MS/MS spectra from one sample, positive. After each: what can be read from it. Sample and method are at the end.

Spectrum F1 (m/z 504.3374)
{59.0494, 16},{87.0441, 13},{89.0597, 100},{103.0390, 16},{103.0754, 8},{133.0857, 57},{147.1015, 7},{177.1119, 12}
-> Likely formula C22H46O11 ([M+NH4]+, ion C22H50NO11+). Likely class: Organooxygen compounds. Estimated probability 0.99. RT = 2.7 min.
Peak formulas, by exact mass: 59.0494 C3H7O+ | 87.0441 C4H7O2+ | 89.0597 C4H9O2+ | 103.0390 C4H7O3+ | 103.0754 C5H11O2+ | 133.0857 C6H13O3+ | 147.1015 C7H15O3+ | 177.1119 C8H17O4+
Ranked candidates for C22H46O11 [M+NH4]+: CC(O)COC(C)COCCOCCOCCOCCOCCOCCOCCOCCO (in silico), p=8% | COCCOCCOCCOCCOCCOCCOCCOCCOCCOCCOC, p=8% | COCCOCCOCCOCCOCCOCCOCCOCCOCCOCCCO, p=3% | none of these, p=81%

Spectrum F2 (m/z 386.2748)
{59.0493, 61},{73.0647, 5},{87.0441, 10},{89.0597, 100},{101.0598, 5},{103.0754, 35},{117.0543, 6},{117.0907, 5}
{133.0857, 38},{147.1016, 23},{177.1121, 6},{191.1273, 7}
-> Likely formula C17H36O8 ([M+NH4]+, ion C17H40NO8+). Likely class: Organooxygen compounds. Estimated probability 0.99. RT = 2.7 min.
Peak formulas, by exact mass: 59.0493 C3H7O+ | 73.0647 C4H9O+ | 87.0441 C4H7O2+ | 89.0597 C4H9O2+ | 101.0598 C5H9O2+ | 103.0754 C5H11O2+ | 117.0543 C5H9O3+ | 117.0907 C6H13O2+ | 133.0857 C6H13O3+ | 147.1016 C7H15O3+ | 177.1121 C8H17O4+ | 191.1273 C9H19O4+

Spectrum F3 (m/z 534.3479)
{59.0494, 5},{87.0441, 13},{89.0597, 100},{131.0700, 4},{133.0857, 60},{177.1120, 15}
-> Likely formula C23H48O12 ([M+NH4]+, ion C23H52NO12+). Likely class: Organooxygen compounds. Estimated probability 0.99. RT = 2.8 min.
Peak formulas, by exact mass: 59.0494 C3H7O+ | 87.0441 C4H7O2+ | 89.0597 C4H9O2+ | 131.0700 C6H11O3+ | 133.0857 C6H13O3+ | 177.1120 C8H17O4+
Ranked candidates for C23H48O12 [M+NH4]+: CC(O)COCCOCCOCCOCCOCCOCCOCCOCCOCCOCCO, p=30% | COCCOCCOCCOCCOCCOCCOCCOCCOCCOCCOCCO, p=28% | OCCCOCCOCCOCCOCCOCCOCCOCCOCCOCCOCCO, p=12% | CC(CO)OCCOCCOCCOCCOCCOCCOCCOCCOCCOCCO (in silico), p=3% | none of these, p=27%

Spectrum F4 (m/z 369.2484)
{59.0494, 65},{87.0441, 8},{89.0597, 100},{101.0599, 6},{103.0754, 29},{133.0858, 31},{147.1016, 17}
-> Likely formula C17H36O8 ([M+H]+, ion C17H37O8+). Likely class: Organooxygen compounds. Estimated probability 0.98. RT = 2.8 min.
Peak formulas, by exact mass: 59.0494 C3H7O+ | 87.0441 C4H7O2+ | 89.0597 C4H9O2+ | 101.0599 C5H9O2+ | 103.0754 C5H11O2+ | 133.0858 C6H13O3+ | 147.1016 C7H15O3+

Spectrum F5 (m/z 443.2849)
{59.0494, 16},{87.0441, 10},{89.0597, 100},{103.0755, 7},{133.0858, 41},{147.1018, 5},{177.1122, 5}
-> Likely formula C20H42O10 ([M+H]+, ion C20H43O10+). Estimated probability 0.94. RT = 2.8 min.
Peak formulas, by exact mass: 59.0494 C3H7O+ | 87.0441 C4H7O2+ | 89.0597 C4H9O2+ | 103.0755 C5H11O2+ | 133.0858 C6H13O3+ | 147.1018 C7H15O3+ | 177.1122 C8H17O4+

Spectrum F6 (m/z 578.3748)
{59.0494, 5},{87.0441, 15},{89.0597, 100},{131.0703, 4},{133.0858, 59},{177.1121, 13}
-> Likely formula C25H52O13 ([M+NH4]+, ion C25H56NO13+). Likely class: Organooxygen compounds. Estimated probability 0.99. RT = 2.8 min.
Peak formulas, by exact mass: 59.0494 C3H7O+ | 87.0441 C4H7O2+ | 89.0597 C4H9O2+ | 131.0703 C6H11O3+ | 133.0858 C6H13O3+ | 177.1121 C8H17O4+
Ranked candidates for C25H52O13 [M+NH4]+: COCCOCCOCCOCCOCCOCCOCCOCCOCCOCCOCCOCCO, p=30% | CC(O)COCCOCCOCCOCCOCCOCCOCCOCCOCCOCCOCCO, p=13% | OCCCOCCOCCOCCOCCOCCOCCOCCOCCOCCOCCOCCO (in silico), p=4% | none of these, p=53%

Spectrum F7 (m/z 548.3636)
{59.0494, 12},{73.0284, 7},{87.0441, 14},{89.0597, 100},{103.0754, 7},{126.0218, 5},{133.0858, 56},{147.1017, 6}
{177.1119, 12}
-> Likely formula C24H50O12 ([M+NH4]+, ion C24H54NO12+). Likely class: Organooxygen compounds. Estimated probability 0.92. RT = 2.8 min.
Peak formulas, by exact mass: 59.0494 C3H7O+ | 73.0284 C3H5O2+ | 87.0441 C4H7O2+ | 89.0597 C4H9O2+ | 103.0754 C5H11O2+ | 133.0858 C6H13O3+ | 147.1017 C7H15O3+ | 177.1119 C8H17O4+
Ranked candidates for C24H50O12 [M+NH4]+: CCOCCOCCOCCOCCOCCOCCOCCOCCOCCOCCOCCO (in silico), p=13% | none of these, p=87%

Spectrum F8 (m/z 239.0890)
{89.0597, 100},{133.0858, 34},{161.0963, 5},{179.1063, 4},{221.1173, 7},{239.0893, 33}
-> Likely formula C10H16O5 ([M+Na]+, ion C10H16NaO5+). Estimated probability 0.90. RT = 2.8 min.
Peak formulas, by exact mass: 89.0597 C4H9O2+ | 133.0858 C6H13O3+ | 239.0893 precursor

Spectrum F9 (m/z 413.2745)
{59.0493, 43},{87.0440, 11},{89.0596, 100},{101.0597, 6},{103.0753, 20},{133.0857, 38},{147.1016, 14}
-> Likely formula C19H40O9 ([M+H]+, ion C19H41O9+). Likely class: Organooxygen compounds. Estimated probability 0.92. RT = 2.8 min.
Peak formulas, by exact mass: 59.0493 C3H7O+ | 87.0440 C4H7O2+ | 89.0596 C4H9O2+ | 101.0597 C5H9O2+ | 103.0753 C5H11O2+ | 133.0857 C6H13O3+ | 147.1016 C7H15O3+

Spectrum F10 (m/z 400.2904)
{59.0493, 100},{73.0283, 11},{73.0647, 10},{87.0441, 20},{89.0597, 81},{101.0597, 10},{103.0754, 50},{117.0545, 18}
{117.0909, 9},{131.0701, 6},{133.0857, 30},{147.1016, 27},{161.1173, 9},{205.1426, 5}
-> Likely formula C18H38O8 ([M+NH4]+, ion C18H42NO8+). Likely class: Organooxygen compounds. Estimated probability 0.97. RT = 2.8 min.
Peak formulas, by exact mass: 59.0493 C3H7O+ | 73.0283 C3H5O2+ | 73.0647 C4H9O+ | 87.0441 C4H7O2+ | 89.0597 C4H9O2+ | 101.0597 C5H9O2+ | 103.0754 C5H11O2+ | 117.0545 C5H9O3+ | 117.0909 C6H13O2+ | 131.0701 C6H11O3+ | 133.0857 C6H13O3+ | 147.1016 C7H15O3+ | 161.1173 C8H17O3+ | 205.1426 C10H21O4+

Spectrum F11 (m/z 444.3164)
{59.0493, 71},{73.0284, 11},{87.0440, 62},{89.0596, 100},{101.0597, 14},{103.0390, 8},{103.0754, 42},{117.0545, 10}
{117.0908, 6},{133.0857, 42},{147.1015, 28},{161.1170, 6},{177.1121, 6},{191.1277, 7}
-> Likely formula C20H42O9 ([M+NH4]+, ion C20H46NO9+). Likely class: Organooxygen compounds. Estimated probability 0.96. RT = 2.8 min.
Peak formulas, by exact mass: 59.0493 C3H7O+ | 73.0284 C3H5O2+ | 87.0440 C4H7O2+ | 89.0596 C4H9O2+ | 101.0597 C5H9O2+ | 103.0390 C4H7O3+ | 103.0754 C5H11O2+ | 117.0545 C5H9O3+ | 117.0908 C6H13O2+ | 133.0857 C6H13O3+ | 147.1015 C7H15O3+ | 161.1170 C8H17O3+ | 177.1121 C8H17O4+ | 191.1277 C9H19O4+

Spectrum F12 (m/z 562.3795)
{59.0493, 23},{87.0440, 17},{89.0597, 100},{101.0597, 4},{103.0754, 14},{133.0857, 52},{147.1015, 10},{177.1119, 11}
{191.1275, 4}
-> Likely formula C25H52O12 ([M+NH4]+, ion C25H56NO12+). Likely class: Organooxygen compounds. Estimated probability 0.98. RT = 2.8 min.
Peak formulas, by exact mass: 59.0493 C3H7O+ | 87.0440 C4H7O2+ | 89.0597 C4H9O2+ | 101.0597 C5H9O2+ | 103.0754 C5H11O2+ | 133.0857 C6H13O3+ | 147.1015 C7H15O3+ | 177.1119 C8H17O4+ | 191.1275 C9H19O4+
Ranked candidates for C25H52O12 [M+NH4]+: CC(C)OCCOCCOCCOCCOCCOCCOCCOCCOCCOCCOCCO, p=6% | CCOCCOCCOCCOCCOCCOCCOCCOCCOCCOCCOCCOC, p=5% | CC(COCCOCCOCCOCCOCCO)OCC(C)OCC(C)OCCOCCOCCO (in silico), p=4% | none of these, p=85%

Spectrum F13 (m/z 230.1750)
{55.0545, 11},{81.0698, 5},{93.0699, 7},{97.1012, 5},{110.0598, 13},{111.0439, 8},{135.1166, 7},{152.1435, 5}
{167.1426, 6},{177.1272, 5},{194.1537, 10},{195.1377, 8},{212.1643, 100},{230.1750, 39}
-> Likely formula C12H23NO3 ([M+H]+, ion C12H24NO3+). Estimated probability 0.90. RT = 2.8 min.
Peak formulas, by exact mass: 55.0545 C4H7+ | 81.0698 C6H9+ | 93.0699 C7H9+ | 97.1012 C7H13+ | 110.0598 C6H8NO+ | 111.0439 C6H7O2+ | 135.1166 C10H15+ | 152.1435 C10H18N+ | 167.1426 C11H19O+ | 177.1272 C12H17O+ | 194.1537 C12H20NO+ | 195.1377 C12H19O2+ | 212.1643 C12H22NO2+ | 230.1750 precursor
Ranked candidates for C12H23NO3 [M+H]+: CCCCCCCC(=O)C(N)CCC(=O)O (in silico), p=12% | CCCCCCCC(N)C(=O)CCC(=O)O (in silico), p=3% | none of these, p=85%

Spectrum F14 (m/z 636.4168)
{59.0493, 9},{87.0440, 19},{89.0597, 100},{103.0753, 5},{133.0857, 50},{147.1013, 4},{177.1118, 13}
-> Likely formula C28H58O14 ([M+NH4]+, ion C28H62NO14+). Estimated probability 0.93. RT = 2.8 min.
Peak formulas, by exact mass: 59.0493 C3H7O+ | 87.0440 C4H7O2+ | 89.0597 C4H9O2+ | 103.0753 C5H11O2+ | 133.0857 C6H13O3+ | 147.1013 C7H15O3+ | 177.1118 C8H17O4+
Ranked candidates for C28H58O14 [M+NH4]+: CCOCCOCCOCCOCCOCCOCCOCCOCCOCCOCCOCCOCCOCCO, p=19% | OCCOCCOCCOCCOCCOCCOCCCCOCCOCCOCCOCCOCCOCCO (in silico), p=13% | none of these, p=68%

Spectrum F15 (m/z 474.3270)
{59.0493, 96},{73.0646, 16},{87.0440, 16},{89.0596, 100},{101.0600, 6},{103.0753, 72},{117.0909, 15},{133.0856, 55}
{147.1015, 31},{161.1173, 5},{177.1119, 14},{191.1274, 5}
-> Likely formula C21H44O10 ([M+NH4]+, ion C21H48NO10+). Estimated probability 0.96. RT = 2.8 min.
Peak formulas, by exact mass: 59.0493 C3H7O+ | 73.0646 C4H9O+ | 87.0440 C4H7O2+ | 89.0596 C4H9O2+ | 101.0600 C5H9O2+ | 103.0753 C5H11O2+ | 117.0909 C6H13O2+ | 133.0856 C6H13O3+ | 147.1015 C7H15O3+ | 161.1173 C8H17O3+ | 177.1119 C8H17O4+ | 191.1274 C9H19O4+
Ranked candidates for C21H44O10 [M+NH4]+: CCOCCOCCOCCOCCOCCOCCOCCOCCOCCOC, p=12% | none of these, p=88%

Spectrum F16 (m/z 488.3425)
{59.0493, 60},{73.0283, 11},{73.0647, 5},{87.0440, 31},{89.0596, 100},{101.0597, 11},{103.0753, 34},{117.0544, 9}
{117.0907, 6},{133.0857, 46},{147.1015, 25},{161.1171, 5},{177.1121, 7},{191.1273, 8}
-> Likely formula C22H46O10 ([M+NH4]+, ion C22H50NO10+). Likely class: Organooxygen compounds. Estimated probability 0.98. RT = 2.9 min.
Peak formulas, by exact mass: 59.0493 C3H7O+ | 73.0283 C3H5O2+ | 73.0647 C4H9O+ | 87.0440 C4H7O2+ | 89.0596 C4H9O2+ | 101.0597 C5H9O2+ | 103.0753 C5H11O2+ | 117.0544 C5H9O3+ | 117.0907 C6H13O2+ | 133.0857 C6H13O3+ | 147.1015 C7H15O3+ | 161.1171 C8H17O3+ | 177.1121 C8H17O4+ | 191.1273 C9H19O4+
Ranked candidates for C22H46O10 [M+NH4]+: CCCOCCOCCOCCOCCOCCOCCOCCOCCOCCOC, p=28% | COCCOCCOCCOCCOCCOCCOCCOCCOCCOC(C)C, p=11% | none of these, p=61%

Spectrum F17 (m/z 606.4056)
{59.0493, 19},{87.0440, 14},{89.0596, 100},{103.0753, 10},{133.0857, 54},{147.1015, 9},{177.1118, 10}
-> Likely formula C27H56O13 ([M+NH4]+, ion C27H60NO13+). Likely class: Organooxygen compounds. Estimated probability 0.99. RT = 2.9 min.
Peak formulas, by exact mass: 59.0493 C3H7O+ | 87.0440 C4H7O2+ | 89.0596 C4H9O2+ | 103.0753 C5H11O2+ | 133.0857 C6H13O3+ | 147.1015 C7H15O3+ | 177.1118 C8H17O4+

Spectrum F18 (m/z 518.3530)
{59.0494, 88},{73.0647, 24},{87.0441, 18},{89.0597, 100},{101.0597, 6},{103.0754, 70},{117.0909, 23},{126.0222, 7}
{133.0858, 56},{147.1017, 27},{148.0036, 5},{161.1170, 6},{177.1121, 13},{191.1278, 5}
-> Likely formula C23H48O11 ([M+NH4]+, ion C23H52NO11+). Likely class: Organooxygen compounds. Estimated probability 0.92. RT = 2.9 min.
Peak formulas, by exact mass: 59.0494 C3H7O+ | 73.0647 C4H9O+ | 87.0441 C4H7O2+ | 89.0597 C4H9O2+ | 101.0597 C5H9O2+ | 103.0754 C5H11O2+ | 117.0909 C6H13O2+ | 133.0858 C6H13O3+ | 147.1017 C7H15O3+ | 161.1170 C8H17O3+ | 177.1121 C8H17O4+ | 191.1278 C9H19O4+

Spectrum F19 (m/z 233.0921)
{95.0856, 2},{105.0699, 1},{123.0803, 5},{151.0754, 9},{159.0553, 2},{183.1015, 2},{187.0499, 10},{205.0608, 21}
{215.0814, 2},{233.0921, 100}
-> The ion is C12H13N2O3+. Likely class: Diazanaphthalenes. Estimated probability 1.00. RT = 2.9 min.
Peak formulas, by exact mass: 105.0699 C8H9+ | 123.0803 C8H11O+ | 151.0754 C9H11O2+ | 159.0553 C9H7N2O+ | 187.0499 C10H7N2O2+ | 205.0608 C10H9N2O3+ | 215.0814 C12H11N2O2+ | 233.0921 precursor

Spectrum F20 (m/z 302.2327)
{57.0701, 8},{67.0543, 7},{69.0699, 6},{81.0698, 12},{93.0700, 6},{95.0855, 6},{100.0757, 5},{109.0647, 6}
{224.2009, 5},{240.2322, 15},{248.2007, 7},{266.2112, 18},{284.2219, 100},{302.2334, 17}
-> Likely formula C16H31NO4 ([M+H]+, ion C16H32NO4+). Estimated probability 0.80. RT = 2.9 min.
Peak formulas, by exact mass: 57.0701 C4H9+ | 67.0543 C5H7+ | 69.0699 C5H9+ | 81.0698 C6H9+ | 93.0700 C7H9+ | 95.0855 C7H11+ | 100.0757 C5H10NO+ | 109.0647 C7H9O+ | 224.2009 C14H26NO+ | 240.2322 C15H30NO+ | 248.2007 C16H26NO+ | 266.2112 C16H28NO2+ | 284.2219 C16H30NO3+ | 302.2334 precursor
Ranked candidates for C16H31NO4 [M+H]+: CC1NC(CCCCCCCC(O)CC(=O)O)CCC1O (in silico), p=18% | none of these, p=82%

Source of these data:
Source given for the study: community of bacterial strains
Instrument: Q Exactive Plus
Sample metadata: setting: sponge inner cup; extract: ethyl acetate; medium: marine broth; material: bacterial culture ethyl acetate extract; method: Q Exactive Plus, C18, positive mode
Project: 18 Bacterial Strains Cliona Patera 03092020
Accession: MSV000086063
